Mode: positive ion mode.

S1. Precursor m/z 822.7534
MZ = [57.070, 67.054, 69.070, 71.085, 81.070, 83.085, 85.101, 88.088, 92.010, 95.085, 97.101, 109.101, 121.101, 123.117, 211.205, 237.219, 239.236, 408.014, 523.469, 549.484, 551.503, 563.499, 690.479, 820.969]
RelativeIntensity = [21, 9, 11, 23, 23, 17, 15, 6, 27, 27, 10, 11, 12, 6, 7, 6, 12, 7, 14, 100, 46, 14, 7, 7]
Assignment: Level 3: TG 48:1 | C51H96O6 | [M+NH4]+. tR 1691 s. Collision energy 30.

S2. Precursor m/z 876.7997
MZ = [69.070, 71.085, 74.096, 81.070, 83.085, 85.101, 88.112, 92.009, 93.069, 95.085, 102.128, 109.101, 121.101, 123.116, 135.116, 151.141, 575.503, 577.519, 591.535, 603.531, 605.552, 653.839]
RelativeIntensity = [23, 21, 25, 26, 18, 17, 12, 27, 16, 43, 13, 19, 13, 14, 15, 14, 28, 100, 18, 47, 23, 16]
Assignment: The ion is C55H106NO6+. Class: Glycerolipids. (p = 1.00). tR 1691 s. Collision energy 30.

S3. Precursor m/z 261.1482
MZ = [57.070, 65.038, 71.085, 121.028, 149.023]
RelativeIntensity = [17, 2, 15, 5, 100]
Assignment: Fragments: 149.023 C8H5O3+, 71.085 C5H11+, 57.070 C4H9+. The ion is C16H21O3+. Class: Benzene and substituted derivatives. (p = 1.00). tR 1692 s. Collision energy 30.

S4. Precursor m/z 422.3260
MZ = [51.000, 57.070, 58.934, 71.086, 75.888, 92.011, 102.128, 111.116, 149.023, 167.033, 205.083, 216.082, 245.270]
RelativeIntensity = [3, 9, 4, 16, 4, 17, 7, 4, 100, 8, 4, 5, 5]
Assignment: Likely formula C25H40O4 ([M+NH4]+, ion C25H44NO4+). Class: Benzene and substituted derivatives. (p = 0.91). tR 1693 s. Collision energy 30.

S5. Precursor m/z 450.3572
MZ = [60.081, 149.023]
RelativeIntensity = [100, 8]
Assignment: Peaks explained: 149.023 C8H5O3+, 60.081 C3H10N+. The ion is C27H48NO4+. (p = 0.97). tR 1693 s. Collision energy 30.

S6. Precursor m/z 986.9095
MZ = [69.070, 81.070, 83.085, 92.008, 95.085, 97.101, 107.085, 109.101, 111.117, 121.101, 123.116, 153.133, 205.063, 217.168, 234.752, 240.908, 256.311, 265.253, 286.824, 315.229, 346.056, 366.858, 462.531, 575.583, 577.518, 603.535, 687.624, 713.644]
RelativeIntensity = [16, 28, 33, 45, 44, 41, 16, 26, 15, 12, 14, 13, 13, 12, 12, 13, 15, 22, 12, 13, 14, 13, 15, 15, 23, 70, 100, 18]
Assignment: Main product ions: 577.518 C37H69O4+, 109.101 C8H13+, 97.101 C7H13+, 95.085 C7H11+, 83.085 C6H11+, 81.070 C6H9+. [M+NH4]+ of TG 60:3, C63H116O6 (rule-based lipid annotation). tR 1696 s. Collision energy 30.

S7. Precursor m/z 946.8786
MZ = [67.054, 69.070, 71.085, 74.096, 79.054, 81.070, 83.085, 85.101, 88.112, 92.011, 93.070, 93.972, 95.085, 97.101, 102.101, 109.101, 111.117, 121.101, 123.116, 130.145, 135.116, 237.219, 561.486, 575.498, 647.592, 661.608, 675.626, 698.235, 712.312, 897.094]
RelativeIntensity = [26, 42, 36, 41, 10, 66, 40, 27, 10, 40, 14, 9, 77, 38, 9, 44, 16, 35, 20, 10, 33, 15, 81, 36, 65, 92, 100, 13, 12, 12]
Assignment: The ion is C60H116NO6+. Class: Glycerolipids. (p = 0.99). tR 1696 s. Collision energy 30.

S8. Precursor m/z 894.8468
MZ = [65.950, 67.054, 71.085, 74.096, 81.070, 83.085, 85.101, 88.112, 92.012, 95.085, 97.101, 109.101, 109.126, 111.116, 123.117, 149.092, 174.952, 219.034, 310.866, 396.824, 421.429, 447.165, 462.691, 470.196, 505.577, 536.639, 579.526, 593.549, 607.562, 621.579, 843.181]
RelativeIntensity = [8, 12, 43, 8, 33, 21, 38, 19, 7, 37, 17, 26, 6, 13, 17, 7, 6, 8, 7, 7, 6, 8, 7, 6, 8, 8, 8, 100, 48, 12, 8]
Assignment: The ion is C56H112NO6+. (p = 1.00). tR 1697 s. Collision energy 30.

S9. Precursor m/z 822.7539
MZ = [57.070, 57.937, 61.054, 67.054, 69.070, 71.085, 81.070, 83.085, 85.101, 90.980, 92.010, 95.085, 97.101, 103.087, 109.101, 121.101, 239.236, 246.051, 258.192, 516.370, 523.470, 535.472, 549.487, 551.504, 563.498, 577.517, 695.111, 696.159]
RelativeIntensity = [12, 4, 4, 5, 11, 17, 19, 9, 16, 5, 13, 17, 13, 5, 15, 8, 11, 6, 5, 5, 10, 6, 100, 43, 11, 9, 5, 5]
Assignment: Fragment formulas: 549.487 C35H65O4+, 109.101 C8H13+, 95.085 C7H11+, 85.101 C6H13+, 81.070 C6H9+, 71.085 C5H11+. Level 3: TG 48:1 | C51H96O6 | [M+NH4]+. tR 1697 s. Collision energy 30.

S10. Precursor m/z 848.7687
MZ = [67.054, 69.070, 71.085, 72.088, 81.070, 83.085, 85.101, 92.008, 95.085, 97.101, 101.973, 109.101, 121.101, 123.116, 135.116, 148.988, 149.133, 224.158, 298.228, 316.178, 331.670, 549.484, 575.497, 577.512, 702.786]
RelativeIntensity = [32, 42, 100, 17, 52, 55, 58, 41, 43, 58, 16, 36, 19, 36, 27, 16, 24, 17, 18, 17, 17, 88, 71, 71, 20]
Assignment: Fragments: 85.101 C6H13+, 71.085 C5H11+. Best ion formula, uncertain: C53H102NO6+. tR 1698 s. Collision energy 30.

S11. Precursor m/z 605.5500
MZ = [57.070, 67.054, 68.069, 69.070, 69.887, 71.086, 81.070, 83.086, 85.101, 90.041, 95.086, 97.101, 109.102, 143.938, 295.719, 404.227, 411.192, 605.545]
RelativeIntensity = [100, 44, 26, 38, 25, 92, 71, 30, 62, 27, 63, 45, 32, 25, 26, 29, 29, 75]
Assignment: The ion is C39H73O4+. Class: Glycerolipids. (p = 0.99). tR 1698 s. Collision energy 30.

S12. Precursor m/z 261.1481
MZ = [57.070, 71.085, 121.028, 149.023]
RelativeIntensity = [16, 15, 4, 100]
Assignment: The ion is C16H21O3+. Class: Benzene and substituted derivatives. (p = 1.00). tR 1699 s. Collision energy 30.

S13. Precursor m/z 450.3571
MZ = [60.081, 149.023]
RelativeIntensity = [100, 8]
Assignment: The ion is C27H48NO4+. (p = 0.97). tR 1701 s. Collision energy 30.

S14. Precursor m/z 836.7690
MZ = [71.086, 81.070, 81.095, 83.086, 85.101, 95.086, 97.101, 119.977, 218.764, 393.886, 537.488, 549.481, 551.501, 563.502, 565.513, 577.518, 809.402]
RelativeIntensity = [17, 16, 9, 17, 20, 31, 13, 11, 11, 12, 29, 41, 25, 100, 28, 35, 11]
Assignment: Fragments: 577.518 C37H69O4+, 563.502 C36H67O4+, 537.488 C34H65O4+, 95.086 C7H11+. Level 3: TG 49:1 | C52H98O6 | [M+NH4]+. tR 1701 s. Collision energy 30.

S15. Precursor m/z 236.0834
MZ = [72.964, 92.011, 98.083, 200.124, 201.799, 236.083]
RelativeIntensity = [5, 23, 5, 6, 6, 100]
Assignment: No annotation. tR 1702 s. Collision energy 30.

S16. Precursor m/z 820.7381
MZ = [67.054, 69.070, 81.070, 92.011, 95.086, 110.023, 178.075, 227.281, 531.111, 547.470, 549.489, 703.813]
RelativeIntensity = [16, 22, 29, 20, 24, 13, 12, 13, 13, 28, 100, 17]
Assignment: Assigned ions: 547.470 C35H63O4+, 81.070 C6H9+. [M+NH4]+ of TG 48:2, C51H94O6 (rule-based lipid annotation). tR 1703 s. Collision energy 30.

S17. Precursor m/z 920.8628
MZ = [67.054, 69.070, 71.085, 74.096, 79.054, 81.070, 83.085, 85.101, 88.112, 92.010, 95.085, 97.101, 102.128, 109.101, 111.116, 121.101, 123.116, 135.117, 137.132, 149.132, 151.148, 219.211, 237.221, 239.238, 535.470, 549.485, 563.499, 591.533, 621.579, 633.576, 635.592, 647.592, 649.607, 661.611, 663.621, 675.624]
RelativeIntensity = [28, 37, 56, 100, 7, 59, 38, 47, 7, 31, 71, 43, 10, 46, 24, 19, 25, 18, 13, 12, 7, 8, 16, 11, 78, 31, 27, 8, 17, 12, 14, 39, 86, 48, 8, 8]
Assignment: The ion is C58H114NO6+. Class: Glycerolipids. (p = 0.98). tR 1703 s. Collision energy 30.

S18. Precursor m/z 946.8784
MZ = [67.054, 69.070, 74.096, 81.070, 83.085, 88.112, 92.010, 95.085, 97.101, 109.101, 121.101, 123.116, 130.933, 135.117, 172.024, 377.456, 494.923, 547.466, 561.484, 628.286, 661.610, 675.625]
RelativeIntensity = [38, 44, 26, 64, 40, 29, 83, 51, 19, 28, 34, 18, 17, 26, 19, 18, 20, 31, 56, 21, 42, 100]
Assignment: The ion is C60H116NO6+. Class: Glycerolipids. (p = 0.99). tR 1703 s. Collision energy 30.

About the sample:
Organism: Mus musculus
Instrument: Thermo Q Exactive Orbitrap
Sample: time: 96 h; material: differentiated adipocytes (cultured cells); dose: 100 uM; treatment: odd-chain fatty acid mix (FA 15:0, FA 17:0); genotype: wild type; strain: 3T3-L1
Project: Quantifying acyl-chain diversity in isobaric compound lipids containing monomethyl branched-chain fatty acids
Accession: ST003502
